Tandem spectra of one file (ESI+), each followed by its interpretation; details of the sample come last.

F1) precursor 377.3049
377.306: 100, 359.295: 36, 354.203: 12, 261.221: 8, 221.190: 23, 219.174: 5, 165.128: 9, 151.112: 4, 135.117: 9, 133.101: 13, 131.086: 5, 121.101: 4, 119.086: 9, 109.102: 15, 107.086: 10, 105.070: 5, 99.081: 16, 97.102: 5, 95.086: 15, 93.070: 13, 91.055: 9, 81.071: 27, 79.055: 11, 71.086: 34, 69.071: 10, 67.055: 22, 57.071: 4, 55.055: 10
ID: Composition C24H41O3+; not identified further. Energy setting: 27.5.
Peak assignments: 55.055: C4H7+ | 67.055: C5H7+ | 69.071: C5H9+ | 71.086: C5H11+ | 79.055: C6H7+ | 81.071: C6H9+ | 91.055: C7H7+ | 93.070: C7H9+ | 95.086: C7H11+ | 97.102: C7H13+ | 99.081: C6H11O+ | 105.070: C8H9+ | 107.086: C8H11+ | 109.102: C8H13+ | 119.086: C9H11+ | 121.101: C9H13+ | 131.086: C10H11+ | 133.101: C10H13+ | 135.117: C10H15+ | 151.112: C10H15O+ | 165.128: C11H17O+ | 219.174: C15H23O+ | 221.190: C15H25O+ | 261.221: C18H29O+ | 359.295: C24H39O2+ | 377.306: precursor

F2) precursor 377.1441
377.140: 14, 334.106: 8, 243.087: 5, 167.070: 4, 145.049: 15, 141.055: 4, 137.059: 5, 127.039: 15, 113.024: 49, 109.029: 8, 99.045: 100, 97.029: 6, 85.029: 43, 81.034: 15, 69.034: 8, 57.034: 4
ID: C16H25O10+; most likely C16H24O10 as [M+H]+. No structure assigned. Energy setting: 27.5.
Peak assignments: 57.034: C3H5O+ | 69.034: C4H5O+ | 81.034: C5H5O+ | 85.029: C4H5O2+ | 97.029: C5H5O2+ | 99.045: C5H7O2+ | 109.029: C6H5O2+ | 113.024: C5H5O3+ | 127.039: C6H7O3+ | 137.059: C8H9O2+ | 141.055: C7H9O3+ | 145.049: C6H9O4+ | 167.070: C9H11O3+ | 243.087: C11H15O6+ | 377.140: precursor
Structure candidates for C16H24O10 [M+H]+, most likely first: 26% Tuliposide D, C=C(CCO)C(=O)OCC1OC(OC(=O)C(=C)CCO)C(O)C(O)C1O | 74% something else

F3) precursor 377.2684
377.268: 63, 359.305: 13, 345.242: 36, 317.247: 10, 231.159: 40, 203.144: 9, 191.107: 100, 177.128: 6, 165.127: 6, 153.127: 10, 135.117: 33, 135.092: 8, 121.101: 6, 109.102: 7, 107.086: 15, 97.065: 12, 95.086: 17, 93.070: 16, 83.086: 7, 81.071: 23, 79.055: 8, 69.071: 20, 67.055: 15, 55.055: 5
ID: C23H37O4+; most likely C23H36O4 as [M+H]+. No structure assigned. Energy setting: 27.5.
Peak assignments: 55.055: C4H7+ | 67.055: C5H7+ | 69.071: C5H9+ | 79.055: C6H7+ | 81.071: C6H9+ | 83.086: C6H11+ | 93.070: C7H9+ | 95.086: C7H11+ | 97.065: C6H9O+ | 107.086: C8H11+ | 109.102: C8H13+ | 121.101: C9H13+ | 135.117: C10H15+ | 153.127: C10H17O+ | 165.127: C11H17O+ | 177.128: C12H17O+ | 191.107: C12H15O2+ | 203.144: C14H19O+ | 231.159: C12H23O4+ | 317.247: C21H33O2+ | 345.242: C22H33O3+ | 377.268: precursor

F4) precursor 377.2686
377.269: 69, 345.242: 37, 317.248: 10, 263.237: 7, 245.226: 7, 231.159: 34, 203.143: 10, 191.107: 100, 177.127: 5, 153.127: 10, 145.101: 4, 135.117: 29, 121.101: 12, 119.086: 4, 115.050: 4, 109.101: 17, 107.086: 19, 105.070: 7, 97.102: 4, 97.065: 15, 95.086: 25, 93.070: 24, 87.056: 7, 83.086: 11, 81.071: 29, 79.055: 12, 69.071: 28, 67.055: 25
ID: C23H37O4+; most likely C23H36O4 as [M+H]+. No structure assigned. Energy setting: 27.5.
Peak assignments: 67.055: C5H7+ | 69.071: C5H9+ | 79.055: C6H7+ | 81.071: C6H9+ | 83.086: C6H11+ | 93.070: C7H9+ | 95.086: C7H11+ | 97.065: C6H9O+ | 97.102: C7H13+ | 105.070: C8H9+ | 107.086: C8H11+ | 109.101: C8H13+ | 119.086: C9H11+ | 121.101: C9H13+ | 135.117: C10H15+ | 145.101: C11H13+ | 153.127: C10H17O+ | 177.127: C12H17O+ | 191.107: C12H15O2+ | 203.143: C14H19O+ | 231.159: C12H23O4+ | 245.226: C18H29+ | 263.237: C18H31O+ | 317.248: C21H33O2+ | 345.242: C22H33O3+ | 377.269: precursor

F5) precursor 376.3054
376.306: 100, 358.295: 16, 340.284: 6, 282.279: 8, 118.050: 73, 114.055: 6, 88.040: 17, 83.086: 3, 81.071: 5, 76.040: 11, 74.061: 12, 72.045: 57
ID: C20H42NO5+; most likely C20H41NO5 as [M+H]+. No structure assigned. Likely class: Carboxylic acids and derivatives. Energy setting: 27.5.
Peak assignments: 72.045: C3H6NO+ | 74.061: C3H8NO+ | 76.040: C2H6NO2+ | 81.071: C6H9+ | 83.086: C6H11+ | 88.040: C3H6NO2+ | 114.055: C5H8NO2+ | 118.050: C4H8NO3+ | 282.279: C18H36NO+ | 340.284: C20H38NO3+ | 358.295: C20H40NO4+ | 376.306: precursor
Structure candidates for C20H41NO5 [M+H]+, most likely first: 19% CCCCCCCCCCCCCCC(O)C(O)C(CO)NCC(=O)O (in silico) | 81% something else

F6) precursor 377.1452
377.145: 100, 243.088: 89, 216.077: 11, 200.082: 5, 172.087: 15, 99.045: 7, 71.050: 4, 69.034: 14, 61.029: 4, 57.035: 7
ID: [M+H]+, C17H20N4O6, Cc1cc2nc3c(=O)[nH]c(=O)nc-3n(CC(O)C(O)C(O)CO)c2cc1C, Riboflavin [level 2]. Energy setting: 27.5.
Peak assignments: 57.035: C3H5O+ | 61.029: C2H5O2+ | 69.034: C4H5O+ | 71.050: C4H7O+ | 99.045: C5H7O2+ | 172.087: C10H10N3+ | 200.082: C11H10N3O+ | 216.077: C11H10N3O2+ | 377.145: precursor

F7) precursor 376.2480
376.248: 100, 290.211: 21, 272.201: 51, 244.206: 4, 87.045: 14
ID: Tentative composition C22H34NO4+. Energy setting: 27.5.
Peak assignments: 87.045: C4H7O2+ | 244.206: C17H26N+ | 272.201: C18H26NO+ | 290.211: C18H28NO2+ | 376.248: precursor

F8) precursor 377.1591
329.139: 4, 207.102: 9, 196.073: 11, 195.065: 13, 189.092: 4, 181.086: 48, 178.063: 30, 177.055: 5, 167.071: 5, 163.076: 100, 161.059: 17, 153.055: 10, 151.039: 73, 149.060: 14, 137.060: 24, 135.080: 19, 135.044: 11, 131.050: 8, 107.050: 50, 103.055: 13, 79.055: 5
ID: Composition C20H25O7+; not identified further. Energy setting: 27.5.
Peak assignments: 79.055: C6H7+ | 103.055: C8H7+ | 107.050: C7H7O+ | 131.050: C9H7O+ | 135.044: C8H7O2+ | 135.080: C9H11O+ | 137.060: C8H9O2+ | 149.060: C9H9O2+ | 151.039: C8H7O3+ | 153.055: C8H9O3+ | 161.059: C10H9O2+ | 163.076: C10H11O2+ | 167.071: C9H11O3+ | 177.055: C10H9O3+ | 178.063: C10H10O3+• | 181.086: C10H13O3+ | 189.092: C12H13O2+ | 195.065: C10H11O4+ | 196.073: C10H12O4+• | 207.102: C12H15O3+ | 329.139: C19H21O5+

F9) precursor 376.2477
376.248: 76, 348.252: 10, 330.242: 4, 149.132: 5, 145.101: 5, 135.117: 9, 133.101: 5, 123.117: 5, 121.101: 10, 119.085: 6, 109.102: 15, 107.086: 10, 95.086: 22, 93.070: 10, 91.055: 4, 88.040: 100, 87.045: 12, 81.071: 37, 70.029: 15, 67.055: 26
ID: Composition C22H34NO4+; not identified further. Energy setting: 27.5.
Peak assignments: 67.055: C5H7+ | 70.029: C3H4NO+ | 81.071: C6H9+ | 87.045: C4H7O2+ | 88.040: C3H6NO2+ | 91.055: C7H7+ | 93.070: C7H9+ | 95.086: C7H11+ | 107.086: C8H11+ | 109.102: C8H13+ | 119.085: C9H11+ | 121.101: C9H13+ | 123.117: C9H15+ | 133.101: C10H13+ | 135.117: C10H15+ | 145.101: C11H13+ | 149.132: C11H17+ | 330.242: C21H32NO2+ | 348.252: C21H34NO3+ | 376.248: precursor

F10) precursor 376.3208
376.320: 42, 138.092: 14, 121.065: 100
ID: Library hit: CCCCCCCCCCCCCCCC(=O)NCCc1ccc(O)cc1; C24H41NO2; [M+H]+. The isomer N-(3-Methoxybenzyl)palmitamide fits about as well. Energy setting: 27.5.
Peak assignments: 121.065: C8H9O+ | 138.092: C8H12NO+ | 376.320: precursor

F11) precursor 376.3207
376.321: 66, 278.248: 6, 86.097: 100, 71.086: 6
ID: C24H42NO2+; most likely C24H41NO2 as [M+H]+. No structure assigned. Energy setting: 27.5.
Peak assignments: 71.086: C5H11+ | 86.097: C5H12N+ | 278.248: C18H32NO+ | 376.321: precursor

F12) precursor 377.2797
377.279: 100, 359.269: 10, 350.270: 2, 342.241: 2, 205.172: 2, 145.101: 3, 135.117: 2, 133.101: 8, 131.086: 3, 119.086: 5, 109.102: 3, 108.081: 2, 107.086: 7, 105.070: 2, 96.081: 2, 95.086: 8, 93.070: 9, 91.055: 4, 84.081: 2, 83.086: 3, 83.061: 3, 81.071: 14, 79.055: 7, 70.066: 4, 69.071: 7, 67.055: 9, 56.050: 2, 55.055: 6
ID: Composition C22H37N2O3+; not identified further. Energy setting: 27.5.
Peak assignments: 55.055: C4H7+ | 56.050: C3H6N+ | 67.055: C5H7+ | 69.071: C5H9+ | 70.066: C4H8N+ | 79.055: C6H7+ | 81.071: C6H9+ | 83.061: C4H7N2+ | 83.086: C6H11+ | 84.081: C5H10N+ | 91.055: C7H7+ | 93.070: C7H9+ | 95.086: C7H11+ | 96.081: C6H10N+ | 105.070: C8H9+ | 107.086: C8H11+ | 108.081: C7H10N+ | 109.102: C8H13+ | 119.086: C9H11+ | 131.086: C10H11+ | 133.101: C10H13+ | 135.117: C10H15+ | 145.101: C11H13+ | 350.270: C21H36NO3+ | 359.269: C22H35N2O2+ | 377.279: precursor

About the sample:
Study organism: Coptis chinensis
Mass spectrometer: Q Exactive
Project: Reference metabolome of Coptis chinensis, several tissues, redundant spectra removed
